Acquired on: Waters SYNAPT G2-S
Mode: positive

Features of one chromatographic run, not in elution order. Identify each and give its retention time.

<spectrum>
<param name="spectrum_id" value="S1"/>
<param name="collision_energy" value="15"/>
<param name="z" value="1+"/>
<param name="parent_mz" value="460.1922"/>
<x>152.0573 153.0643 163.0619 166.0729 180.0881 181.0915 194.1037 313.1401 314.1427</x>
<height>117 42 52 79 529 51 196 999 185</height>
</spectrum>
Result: 5-methyltetrahydrofolic acid, CN1c2c(nc(N)[nH]c2=O)NCC1CNc1ccc(C(=O)NC(CCC(=O)O)C(=O)O)cc1; C20H25N7O6, [M+H]+. No standard was run. Class: Pteridines and derivatives. Confidence 0.93. Observed at 10.6 min.
Peaks:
166.0729 C6H8N5O+
163.0619 C7H7N4O+
152.0573 C5H6N5O+
Possible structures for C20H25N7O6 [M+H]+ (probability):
5-methyltetrahydrofolic acid, CN1c2c(nc(N)[nH]c2=O)NCC1CNc1ccc(C(=O)NC(CCC(=O)O)C(=O)O)cc1, p=0.93
other, p=0.07

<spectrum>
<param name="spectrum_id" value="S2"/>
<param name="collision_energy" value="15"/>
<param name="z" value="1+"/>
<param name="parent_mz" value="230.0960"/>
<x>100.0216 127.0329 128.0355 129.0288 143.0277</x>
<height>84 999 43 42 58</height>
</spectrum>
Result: The ion is C9H16N3O2S+. Class: Carboxylic acids and derivatives. Confidence 0.92. Observed at 8.9 min.
Peaks:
143.0277 C5H7N2OS+ (C4H9NO lost)
127.0329 C5H7N2S+
100.0216 C4H6NS+

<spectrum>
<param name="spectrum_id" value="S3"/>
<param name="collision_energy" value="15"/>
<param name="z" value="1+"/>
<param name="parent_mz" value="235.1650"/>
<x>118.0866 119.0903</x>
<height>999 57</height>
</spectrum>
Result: The ion is C10H23N2O4+. Class: Carboxylic acids and derivatives. Confidence 0.97. Observed at 7.4 min.
Peaks:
118.0866 C5H12NO2+

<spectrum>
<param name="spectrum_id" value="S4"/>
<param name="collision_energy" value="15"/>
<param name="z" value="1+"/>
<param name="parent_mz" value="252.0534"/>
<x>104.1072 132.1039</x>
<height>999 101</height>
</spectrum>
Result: The ion is C8H14NO6S+. This ion alone may not settle the call. Confidence 0.92. Observed at 10.7 min.
Peaks:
104.1072 C5H14NO+

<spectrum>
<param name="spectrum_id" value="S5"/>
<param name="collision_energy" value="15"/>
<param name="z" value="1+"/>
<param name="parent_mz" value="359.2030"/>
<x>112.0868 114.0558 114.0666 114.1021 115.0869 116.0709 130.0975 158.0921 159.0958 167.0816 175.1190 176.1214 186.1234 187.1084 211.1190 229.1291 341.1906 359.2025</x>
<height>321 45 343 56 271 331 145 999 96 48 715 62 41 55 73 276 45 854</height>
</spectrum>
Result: Ion C14H27N6O5+, likely [M+H]+ of C14H26N6O5; structure open. Confidence 0.91. Observed at 10.3 min.
Peaks:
359.2025 C14H27N6O5+ (precursor)
229.1291 C9H17N4O3+
211.1190 C9H15N4O2+
187.1084 C8H15N2O3+
186.1234 C8H16N3O2+
175.1190 C6H15N4O2+
167.0816 C8H11N2O2+
158.0921 C6H12N3O2+
130.0975 C5H12N3O+
116.0709 C5H10NO2+
115.0869 C5H11N2O+
114.1021 C5H12N3+
114.0666 C4H8N3O+
114.0558 C5H8NO2+
112.0868 C5H10N3+

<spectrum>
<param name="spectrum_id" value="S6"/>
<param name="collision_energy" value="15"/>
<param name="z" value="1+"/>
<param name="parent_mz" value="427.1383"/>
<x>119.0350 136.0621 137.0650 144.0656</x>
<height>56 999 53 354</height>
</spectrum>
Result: Ion C16H23N6O6S+, likely [M+H]+ of C16H22N6O6S; structure open. Class: 5'-deoxyribonucleosides. Confidence 0.98. Observed at 8.6 min.
Peaks:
144.0656 C6H10NO3+
136.0621 C5H6N5+
Possible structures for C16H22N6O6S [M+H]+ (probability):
CC(=O)NC(CCSCC1OC(n2cnc3c(N)ncnc32)C(O)C1O)C(=O)O (in silico), p=0.21
other, p=0.79

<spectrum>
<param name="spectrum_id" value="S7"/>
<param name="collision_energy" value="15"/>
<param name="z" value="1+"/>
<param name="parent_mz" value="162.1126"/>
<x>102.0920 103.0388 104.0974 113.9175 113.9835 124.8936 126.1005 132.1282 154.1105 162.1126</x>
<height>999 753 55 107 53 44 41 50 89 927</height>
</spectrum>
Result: The ion is C7H16NO3+. Confidence 0.98. Observed at 9.9 min.
Peaks:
162.1126 C7H16NO3+ (precursor)
103.0388 C4H7O3+ (C3H9N lost)
102.0920 C5H12NO+ (C2H4O2 lost)

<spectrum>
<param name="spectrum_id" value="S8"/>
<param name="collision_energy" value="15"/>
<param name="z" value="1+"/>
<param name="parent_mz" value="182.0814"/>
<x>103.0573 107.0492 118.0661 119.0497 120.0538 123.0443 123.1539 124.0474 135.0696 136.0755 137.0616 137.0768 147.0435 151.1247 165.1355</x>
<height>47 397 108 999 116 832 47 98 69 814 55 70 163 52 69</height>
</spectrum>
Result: The ion is C9H12NO3+. This ion alone may not settle the call. Confidence 0.93. Observed at 8.2 min.
Peaks:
147.0435 C9H7O2+ (H2O + NH3 lost)
123.0443 C7H7O2+ (C2H5NO lost)
119.0497 C8H7O+ (CH5NO2 lost)
107.0492 C7H7O+ (C2H5NO2 lost)

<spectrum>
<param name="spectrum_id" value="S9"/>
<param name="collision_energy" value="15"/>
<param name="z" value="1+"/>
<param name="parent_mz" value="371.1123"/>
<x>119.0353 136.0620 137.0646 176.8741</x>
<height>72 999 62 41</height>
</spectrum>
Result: Ion C13H19N6O5S+, likely [M+H]+ of C13H18N6O5S; structure open. Class: 5'-deoxyribonucleosides. Confidence 1.00. Observed at 10.0 min.
Peaks:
136.0620 C5H6N5+
119.0353 C5H3N4+
Possible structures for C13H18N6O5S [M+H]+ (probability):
s-adenosyl-l-cysteine, Nc1ncnc2c1ncn2C1OC(CSCC(N)C(=O)O)C(O)C1O, p=0.55
other, p=0.45

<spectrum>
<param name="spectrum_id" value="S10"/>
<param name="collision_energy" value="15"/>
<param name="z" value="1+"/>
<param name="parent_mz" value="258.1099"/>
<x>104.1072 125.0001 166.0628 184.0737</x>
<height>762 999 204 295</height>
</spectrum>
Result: The ion is C8H21NO6P+. Class: Glycerophospholipids. Confidence 1.00. Observed at 10.8 min.
Peaks:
184.0737 C5H15NO4P+ (C3H6O2 lost)
166.0628 C5H13NO3P+ (C3H8O3 lost)
125.0001 C2H6O4P+
104.1072 C5H14NO+

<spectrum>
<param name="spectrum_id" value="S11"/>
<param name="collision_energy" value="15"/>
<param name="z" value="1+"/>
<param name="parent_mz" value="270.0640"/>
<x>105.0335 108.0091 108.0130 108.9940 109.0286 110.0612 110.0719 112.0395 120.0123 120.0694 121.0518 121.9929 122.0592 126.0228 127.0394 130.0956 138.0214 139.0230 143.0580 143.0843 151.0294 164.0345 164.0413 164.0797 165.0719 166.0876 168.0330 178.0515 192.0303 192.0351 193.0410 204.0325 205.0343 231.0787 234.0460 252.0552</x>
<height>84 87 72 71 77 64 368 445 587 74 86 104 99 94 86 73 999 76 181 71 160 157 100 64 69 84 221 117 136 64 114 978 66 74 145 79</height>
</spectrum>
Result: The ion is C8H16NO7S+. Confidence 0.97. Observed at 10.7 min.
Peaks:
252.0552 C8H14NO6S+ (H2O lost)
204.0325 C7H10NO4S+ (CH6O3 lost)
168.0330 C4H10NO4S+
164.0345 C8H6NO3+
138.0214 C3H8NO3S+
127.0394 C6H7O3+
126.0228 C2H8NO3S+
122.0592 C7H8NO+
120.0123 C3H6NO2S+
112.0395 C5H6NO2+
110.0612 C6H8NO+
109.0286 C6H5O2+
105.0335 C7H5O+
Possible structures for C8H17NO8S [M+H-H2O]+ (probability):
O=C(CNCCS(=O)(=O)O)C(O)C(O)C(O)CO, p=0.20
other, p=0.80

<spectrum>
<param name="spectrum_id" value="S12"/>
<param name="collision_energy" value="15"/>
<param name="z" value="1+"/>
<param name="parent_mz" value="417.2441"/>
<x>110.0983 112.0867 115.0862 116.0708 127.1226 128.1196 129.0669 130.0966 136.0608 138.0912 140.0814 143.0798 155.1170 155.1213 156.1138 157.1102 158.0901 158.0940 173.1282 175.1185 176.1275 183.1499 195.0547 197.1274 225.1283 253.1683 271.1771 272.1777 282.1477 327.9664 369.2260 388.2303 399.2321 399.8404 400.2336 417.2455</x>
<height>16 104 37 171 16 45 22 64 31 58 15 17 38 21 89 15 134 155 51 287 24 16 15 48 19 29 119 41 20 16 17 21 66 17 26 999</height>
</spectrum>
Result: Ion C17H33N6O6+, likely [M+H]+ of C17H32N6O6; structure open. Class: Polypeptides. Confidence 0.95. Observed at 9.2 min.
Peaks:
417.2455 C17H33N6O6+ (precursor)
369.2260 C16H29N6O4+ (CH4O2 lost)
271.1771 C12H23N4O3+
253.1683 C14H23NO3+•
195.0547 C12H7N2O+
183.1499 C10H19N2O+
176.1275 C8H18NO3+
175.1185 C6H15N4O2+
173.1282 C8H17N2O2+
156.1138 C7H14N3O+
140.0814 C6H10N3O+
138.0912 C8H12NO+
129.0669 C5H9N2O2+
127.1226 C7H15N2+
116.0708 C5H10NO2+
115.0862 C5H11N2O+
112.0867 C5H10N3+

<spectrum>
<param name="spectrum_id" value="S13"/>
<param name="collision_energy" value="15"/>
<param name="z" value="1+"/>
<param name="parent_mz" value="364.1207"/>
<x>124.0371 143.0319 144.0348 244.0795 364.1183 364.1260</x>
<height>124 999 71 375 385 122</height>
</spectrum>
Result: Ion C12H23NNaO10+, likely [M+Na]+ of C12H23NO10; structure open. Confidence 0.98. Observed at 8.7 min.
Peaks:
364.1260 C12H23NNaO10+ (precursor)
364.1183 C12H23NNaO10+ (precursor)
244.0795 C8H15NNaO6+
143.0319 C4H8NaO4+
124.0371 C4H7NNaO2+

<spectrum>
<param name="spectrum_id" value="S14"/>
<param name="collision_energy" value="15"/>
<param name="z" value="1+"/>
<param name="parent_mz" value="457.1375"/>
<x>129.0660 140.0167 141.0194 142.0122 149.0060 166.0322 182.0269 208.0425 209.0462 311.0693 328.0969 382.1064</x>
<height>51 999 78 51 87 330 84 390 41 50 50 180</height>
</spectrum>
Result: Ion C18H25N4O8S+, likely [M+H]+ of C18H24N4O8S; structure open. Class: Carboxylic acids and derivatives. Confidence 1.00. Observed at 10.2 min.
Peaks:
382.1064 C16H20N3O6S+ (C2H5NO2 lost)
328.0969 C13H18N3O5S+
311.0693 C13H15N2O5S+
208.0425 C10H10NO2S+
182.0269 C8H8NO2S+
166.0322 C8H8NOS+
149.0060 C8H5OS+
140.0167 C6H6NOS+
129.0660 C5H9N2O2+
Possible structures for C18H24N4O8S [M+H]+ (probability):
acetaminophen glutathione conjugate, CC(=O)Nc1ccc(O)c(SCC(NC(=O)CCC(N)C(=O)O)C(=O)NCC(=O)O)c1, p=0.52
other, p=0.48
